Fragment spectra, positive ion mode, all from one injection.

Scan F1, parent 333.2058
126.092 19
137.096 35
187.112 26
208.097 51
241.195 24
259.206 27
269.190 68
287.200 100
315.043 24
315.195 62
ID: Formula only (level 4): ion C20H29O4+; adduct uncertain. Eluted at 2.9 min.
Peaks:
  m/z 137.096 C9H13O+
  m/z 187.112 C13H15O+
  m/z 241.195 C18H25+ loss of C2H4O4
  m/z 259.206 C18H27O+ loss of C2H2O3
  m/z 269.190 C19H25O+ loss of CH2O2 + H2O
  m/z 287.200 C19H27O2+ loss of CH2O2
  m/z 315.195 C20H27O3+ loss of H2O

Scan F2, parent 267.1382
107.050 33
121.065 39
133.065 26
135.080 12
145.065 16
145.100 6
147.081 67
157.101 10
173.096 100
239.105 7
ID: The ion is C18H19O2+. (p = 1.00). Eluted at 3.0 min.
Peaks:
  m/z 107.050 C7H7O+
  m/z 121.065 C8H9O+
  m/z 133.065 C9H9O+
  m/z 135.080 C9H11O+
  m/z 145.065 C10H9O+
  m/z 147.081 C10H11O+
  m/z 157.101 C12H13+
  m/z 173.096 C12H13O+ loss of C6H6O

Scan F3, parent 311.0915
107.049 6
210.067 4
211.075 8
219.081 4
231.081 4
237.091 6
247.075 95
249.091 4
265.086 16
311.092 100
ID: Likely formula C18H14O5 ([M+H]+, ion C18H15O5+). (p = 0.97). Eluted at 2.9 min.
Peaks:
  m/z 107.049 C7H7O+
  m/z 211.075 C14H11O2+
  m/z 219.081 C16H11O+ loss of C2H4O4
  m/z 231.081 C17H11O+ loss of CH4O4
  m/z 237.091 C16H13O2+ loss of C2H2O3
  m/z 247.075 C17H11O2+ loss of CH2O2 + H2O
  m/z 249.091 C17H13O2+ loss of CH2O3
  m/z 265.086 C17H13O3+ loss of CH2O2
  m/z 311.092 C18H15O5+ (precursor)

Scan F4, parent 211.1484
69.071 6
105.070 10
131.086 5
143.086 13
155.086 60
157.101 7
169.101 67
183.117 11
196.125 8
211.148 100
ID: The ion is C16H19+. (p = 0.99). Eluted at 3.0 min.
Peaks:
  m/z 69.071 C5H9+
  m/z 105.070 C8H9+
  m/z 131.086 C10H11+ loss of C6H8
  m/z 143.086 C11H11+ loss of C5H8
  m/z 155.086 C12H11+ loss of C4H8
  m/z 157.101 C12H13+ loss of C4H6
  m/z 169.101 C13H13+ loss of C3H6
  m/z 183.117 C14H15+ loss of C2H4
  m/z 196.125 C15H16+•
  m/z 211.148 C16H19+ (precursor)

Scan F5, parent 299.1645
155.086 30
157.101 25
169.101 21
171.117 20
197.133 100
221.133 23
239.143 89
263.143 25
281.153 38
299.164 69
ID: The ion is C19H23O3+. (p = 1.00). Eluted at 3.0 min.
Peaks:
  m/z 155.086 C12H11+
  m/z 157.101 C12H13+
  m/z 169.101 C13H13+
  m/z 171.117 C13H15+
  m/z 197.133 C15H17+
  m/z 221.133 C17H17+ loss of C2H6O3
  m/z 239.143 C17H19O+ loss of C2H4O2
  m/z 263.143 C19H19O+ loss of 2 H2O
  m/z 281.153 C19H21O2+ loss of H2O
  m/z 299.164 C19H23O3+ (precursor)

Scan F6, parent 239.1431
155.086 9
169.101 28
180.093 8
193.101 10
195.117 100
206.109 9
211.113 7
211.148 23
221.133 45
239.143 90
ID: The ion is C17H19O+. (p = 0.99). Eluted at 3.0 min.
Peaks:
  m/z 155.086 C12H11+ loss of C5H8O
  m/z 169.101 C13H13+ loss of C4H6O
  m/z 193.101 C15H13+ loss of C2H6O
  m/z 195.117 C15H15+ loss of C2H4O
  m/z 211.113 C15H15O+ loss of C2H4
  m/z 211.148 C16H19+ loss of CO
  m/z 221.133 C17H17+ loss of H2O
  m/z 239.143 C17H19O+ (precursor)

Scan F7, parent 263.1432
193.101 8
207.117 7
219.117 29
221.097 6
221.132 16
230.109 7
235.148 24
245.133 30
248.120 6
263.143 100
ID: The ion is C19H19O+. (p = 1.00). Eluted at 3.0 min.
Peaks:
  m/z 193.101 C15H13+ loss of C4H6O
  m/z 207.117 C16H15+ loss of C3H4O
  m/z 219.117 C17H15+ loss of C2H4O
  m/z 221.097 C16H13O+ loss of C3H6
  m/z 221.132 C17H17+ loss of C2H2O
  m/z 230.109 C18H14+•
  m/z 235.148 C18H19+ loss of CO
  m/z 245.133 C19H17+ loss of H2O
  m/z 248.120 C18H16O+•
  m/z 263.143 C19H19O+ (precursor)

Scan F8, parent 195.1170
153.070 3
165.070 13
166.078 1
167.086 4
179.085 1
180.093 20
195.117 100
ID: The ion is C15H15+. (p = 1.00). Eluted at 3.0 min.
Peaks:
  m/z 153.070 C12H9+ loss of C3H6
  m/z 165.070 C13H9+ loss of C2H6
  m/z 167.086 C13H11+ loss of C2H4
  m/z 179.085 C14H11+ loss of CH4
  m/z 180.093 C14H12+•
  m/z 195.117 C15H15+ (precursor)

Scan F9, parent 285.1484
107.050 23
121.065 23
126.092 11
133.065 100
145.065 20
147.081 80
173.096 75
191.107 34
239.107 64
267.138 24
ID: The ion is C18H21O3+. (p = 1.00). Eluted at 2.9 min.
Peaks:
  m/z 107.050 C7H7O+
  m/z 121.065 C8H9O+
  m/z 133.065 C9H9O+
  m/z 145.065 C10H9O+
  m/z 147.081 C10H11O+
  m/z 173.096 C12H13O+
  m/z 191.107 C12H15O2+ loss of C6H6O
  m/z 239.107 C16H15O2+ loss of C2H6O
  m/z 267.138 C18H19O2+ loss of H2O

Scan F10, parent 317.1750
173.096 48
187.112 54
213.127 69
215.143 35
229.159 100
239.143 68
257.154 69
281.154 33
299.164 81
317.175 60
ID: The ion is C19H25O4+. (p = 0.99). Eluted at 3.0 min.
Peaks:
  m/z 173.096 C12H13O+
  m/z 187.112 C13H15O+
  m/z 213.127 C15H17O+
  m/z 215.143 C15H19O+
  m/z 229.159 C16H21O+ loss of C3H4O3
  m/z 239.143 C17H19O+ loss of C2H6O3
  m/z 257.154 C17H21O2+ loss of C2H4O2
  m/z 281.154 C19H21O2+ loss of 2 H2O
  m/z 299.164 C19H23O3+ loss of H2O
  m/z 317.175 C19H25O4+ (precursor)

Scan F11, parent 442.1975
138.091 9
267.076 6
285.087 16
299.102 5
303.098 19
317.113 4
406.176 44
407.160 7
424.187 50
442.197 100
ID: Likely formula C23H27N3O6 ([M+H]+, ion C23H28N3O6+). (p = 0.85). Eluted at 3.0 min.
Peaks:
  m/z 138.091 C8H12NO+
  m/z 267.076 C15H11N2O3+
  m/z 285.087 C15H13N2O4+
  m/z 299.102 C16H15N2O4+
  m/z 303.098 C15H15N2O5+
  m/z 317.113 C16H17N2O5+
  m/z 406.176 C23H24N3O4+ loss of 2 H2O
  m/z 407.160 C23H23N2O5+ loss of H2O + NH3
  m/z 424.187 C23H26N3O5+ loss of H2O
  m/z 442.197 C23H28N3O6+ (precursor)

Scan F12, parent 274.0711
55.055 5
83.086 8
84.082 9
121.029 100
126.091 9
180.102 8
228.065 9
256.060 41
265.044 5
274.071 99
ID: Likely formula C14H11NO5 ([M+H]+, ion C14H12NO5+). Class: Benzene and substituted derivatives. (p = 0.99). Eluted at 2.9 min.
Ranked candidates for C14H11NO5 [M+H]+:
  2-hydroxy-5-[(4-hydroxybenzoyl)amino]benzoic acid, O=C(Nc1ccc(O)c(C(=O)O)c1)c1ccc(O)cc1, p=21%
  O=C(C=Cc1ccco1)Nc1ccc(O)c(C(=O)O)c1, p=13%
  2-hydroxy-5-[(3-hydroxybenzoyl)amino]benzoic acid, O=C(Nc1ccc(O)c(C(=O)O)c1)c1cccc(O)c1 (in silico), p=11%
  none of these, p=55%
Peaks:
  m/z 55.055 C4H7+
  m/z 121.029 C7H5O2+
  m/z 228.065 C13H10NO3+ loss of CH2O2
  m/z 256.060 C14H10NO4+ loss of H2O
  m/z 274.071 C14H12NO5+ (precursor)

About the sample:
Species: Homo sapiens
Acquired on: Q Exactive
Sample: extract: methanol-water (1:1); clinical group: rheumatoid arthritis; method: C18 reverse phase, ESI positive, Q Exactive; material: feces; treatment: anti-inflammatory diet; time: visit T3
Dataset: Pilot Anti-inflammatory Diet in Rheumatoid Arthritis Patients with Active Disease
